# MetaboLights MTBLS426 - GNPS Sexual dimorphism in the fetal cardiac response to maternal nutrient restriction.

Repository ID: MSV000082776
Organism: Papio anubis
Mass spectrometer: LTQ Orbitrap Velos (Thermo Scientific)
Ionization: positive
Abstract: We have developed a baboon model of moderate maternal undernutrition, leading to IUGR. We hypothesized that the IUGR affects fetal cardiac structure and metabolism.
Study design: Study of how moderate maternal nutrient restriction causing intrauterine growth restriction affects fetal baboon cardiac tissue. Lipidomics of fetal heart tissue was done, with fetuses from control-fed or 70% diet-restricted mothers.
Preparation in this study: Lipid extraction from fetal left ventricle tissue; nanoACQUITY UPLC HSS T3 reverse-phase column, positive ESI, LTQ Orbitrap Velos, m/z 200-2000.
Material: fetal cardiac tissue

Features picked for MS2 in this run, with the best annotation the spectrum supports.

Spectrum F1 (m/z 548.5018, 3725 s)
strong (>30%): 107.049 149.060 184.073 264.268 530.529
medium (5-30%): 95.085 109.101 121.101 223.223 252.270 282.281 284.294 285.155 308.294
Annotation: ceramide; Cer 18:1;O2/17:2; C35H65NO3; [M+H]+.
Peak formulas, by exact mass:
- m/z 95.085 C7H11+
- m/z 107.049 C7H7O+
- m/z 109.101 C8H13+
- m/z 121.101 C9H13+
- m/z 149.060 C9H9O2+
- m/z 264.268 C18H34N+
- m/z 284.294 C18H38NO+
- m/z 308.294 C20H38NO+

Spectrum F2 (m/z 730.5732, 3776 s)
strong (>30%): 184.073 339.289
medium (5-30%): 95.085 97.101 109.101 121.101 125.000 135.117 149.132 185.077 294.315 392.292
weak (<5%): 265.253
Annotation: Composition C41H81NO7P+; not identified further. Likely class: Glycerophospholipids. (p = 0.99).
Peak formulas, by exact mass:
- m/z 95.085 C7H11+
- m/z 97.101 C7H13+
- m/z 109.101 C8H13+
- m/z 121.101 C9H13+
- m/z 125.000 C2H6O4P+
- m/z 135.117 C10H15+
- m/z 149.132 C11H17+
- m/z 184.073 C5H15NO4P+
- m/z 265.253 C18H33O+
- m/z 294.315 C20H40N+
- m/z 339.289 C21H39O3+

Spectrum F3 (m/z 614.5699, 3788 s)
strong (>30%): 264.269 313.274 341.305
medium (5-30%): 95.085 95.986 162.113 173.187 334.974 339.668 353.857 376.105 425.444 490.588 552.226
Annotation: Composition C37H76NO5+; not identified further. Likely class: Glycerolipids. (p = 1.00).
Peak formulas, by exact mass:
- m/z 95.085 C7H11+
- m/z 162.113 C7H16NO3+
- m/z 264.269 C18H34N+
- m/z 313.274 C19H37O3+
- m/z 341.305 C21H41O3+

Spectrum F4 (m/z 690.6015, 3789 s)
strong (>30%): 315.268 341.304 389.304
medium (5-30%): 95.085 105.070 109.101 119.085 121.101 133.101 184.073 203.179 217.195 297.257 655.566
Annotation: diacylglycerol; DG 18:0_22:4; C43H76O5; [M+NH4]+.
Peak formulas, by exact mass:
- m/z 95.085 C7H11+
- m/z 105.070 C8H9+
- m/z 109.101 C8H13+
- m/z 119.085 C9H11+
- m/z 121.101 C9H13+
- m/z 133.101 C10H13+
- m/z 203.179 C15H23+
- m/z 217.195 C16H25+
- m/z 297.257 C22H33+
- m/z 315.268 C22H35O+
- m/z 341.304 C21H41O3+
- m/z 389.304 C25H41O3+
- m/z 655.566 C43H75O4+ loss of H2O + NH3

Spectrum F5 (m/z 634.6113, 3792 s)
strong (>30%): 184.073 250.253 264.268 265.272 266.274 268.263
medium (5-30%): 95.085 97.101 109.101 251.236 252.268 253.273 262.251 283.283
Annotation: Lipid: Cer 41:2;O2 (C41H79NO3, [M+H]+).
Peak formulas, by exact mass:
- m/z 95.085 C7H11+
- m/z 97.101 C7H13+
- m/z 109.101 C8H13+
- m/z 250.253 C17H32N+
- m/z 251.236 C17H31O+
- m/z 252.268 C17H34N+
- m/z 262.251 C18H32N+
- m/z 264.268 C18H34N+
- m/z 268.263 C17H34NO+

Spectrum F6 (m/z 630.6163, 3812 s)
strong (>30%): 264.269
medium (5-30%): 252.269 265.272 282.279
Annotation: Composition C42H80NO2+; not identified further. Likely class: Sphingolipids. (p = 1.00).
Peak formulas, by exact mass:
- m/z 252.269 C17H34N+
- m/z 264.269 C18H34N+
- m/z 282.279 C18H36NO+

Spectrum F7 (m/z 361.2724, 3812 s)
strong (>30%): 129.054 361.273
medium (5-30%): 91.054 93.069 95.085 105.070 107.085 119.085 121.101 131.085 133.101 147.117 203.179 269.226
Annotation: Composition C23H37O3+; not identified further. (p = 1.00).
Peak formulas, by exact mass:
- m/z 91.054 C7H7+
- m/z 93.069 C7H9+
- m/z 95.085 C7H11+
- m/z 105.070 C8H9+
- m/z 107.085 C8H11+
- m/z 119.085 C9H11+
- m/z 121.101 C9H13+
- m/z 129.054 C6H9O3+
- m/z 131.085 C10H11+
- m/z 133.101 C10H13+
- m/z 147.117 C11H15+
- m/z 203.179 C15H23+
- m/z 269.226 C20H29+ loss of C3H8O3
- m/z 361.273 precursor

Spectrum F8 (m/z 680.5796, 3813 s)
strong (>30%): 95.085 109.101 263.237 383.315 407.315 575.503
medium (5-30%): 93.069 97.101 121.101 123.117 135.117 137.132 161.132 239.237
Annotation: Best ion formula, uncertain: C41H78NO6+.
Peak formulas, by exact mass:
- m/z 93.069 C7H9+
- m/z 95.085 C7H11+
- m/z 97.101 C7H13+
- m/z 109.101 C8H13+
- m/z 121.101 C9H13+
- m/z 123.117 C9H15+
- m/z 135.117 C10H15+
- m/z 137.132 C10H17+
- m/z 161.132 C12H17+
- m/z 239.237 C16H31O+
- m/z 263.237 C18H31O+
- m/z 383.315 C23H43O4+
- m/z 407.315 C25H43O4+
- m/z 575.503 C37H67O4+

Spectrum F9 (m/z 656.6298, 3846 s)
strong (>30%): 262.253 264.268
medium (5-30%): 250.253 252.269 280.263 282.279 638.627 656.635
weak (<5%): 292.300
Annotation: Fragments are those of a ceramide. Mass fits Cer 44:3;O2, C44H83NO3, as [M+H-H2O]+. Sum composition; the individual chains are not resolved.
Peak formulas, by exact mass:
- m/z 250.253 C17H32N+
- m/z 252.269 C17H34N+
- m/z 262.253 C18H32N+
- m/z 264.268 C18H34N+
- m/z 280.263 C18H34NO+
- m/z 282.279 C18H36NO+
- m/z 292.300 C20H38N+
- m/z 656.635 precursor

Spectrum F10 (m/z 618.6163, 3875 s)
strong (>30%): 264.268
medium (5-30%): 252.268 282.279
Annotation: Fragments are those of a ceramide. Mass fits Cer 18:1;O2/23:0, C41H81NO3, as [M+H-H2O]+. Double-bond positions are not determined.
Peak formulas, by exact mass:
- m/z 252.268 C17H34N+
- m/z 264.268 C18H34N+
- m/z 282.279 C18H36NO+

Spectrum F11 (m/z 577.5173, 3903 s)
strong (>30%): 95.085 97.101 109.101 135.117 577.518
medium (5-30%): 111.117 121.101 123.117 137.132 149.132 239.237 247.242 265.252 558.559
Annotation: Composition C37H69O4+; not identified further. (p = 1.00).
Peak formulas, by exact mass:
- m/z 95.085 C7H11+
- m/z 97.101 C7H13+
- m/z 109.101 C8H13+
- m/z 111.117 C8H15+
- m/z 121.101 C9H13+
- m/z 123.117 C9H15+
- m/z 135.117 C10H15+
- m/z 137.132 C10H17+
- m/z 149.132 C11H17+
- m/z 239.237 C16H31O+
- m/z 247.242 C18H31+
- m/z 265.252 C18H33O+
- m/z 577.518 precursor

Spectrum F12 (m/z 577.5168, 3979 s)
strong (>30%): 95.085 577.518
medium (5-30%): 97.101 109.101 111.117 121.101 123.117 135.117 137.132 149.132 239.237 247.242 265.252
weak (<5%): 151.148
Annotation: Composition C37H69O4+; not identified further. Likely class: Glycerolipids. (p = 1.00).
Peak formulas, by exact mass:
- m/z 95.085 C7H11+
- m/z 97.101 C7H13+
- m/z 109.101 C8H13+
- m/z 111.117 C8H15+
- m/z 121.101 C9H13+
- m/z 123.117 C9H15+
- m/z 135.117 C10H15+
- m/z 137.132 C10H17+
- m/z 149.132 C11H17+
- m/z 151.148 C11H19+
- m/z 239.237 C16H31O+
- m/z 247.242 C18H31+
- m/z 265.252 C18H33O+
- m/z 577.518 precursor
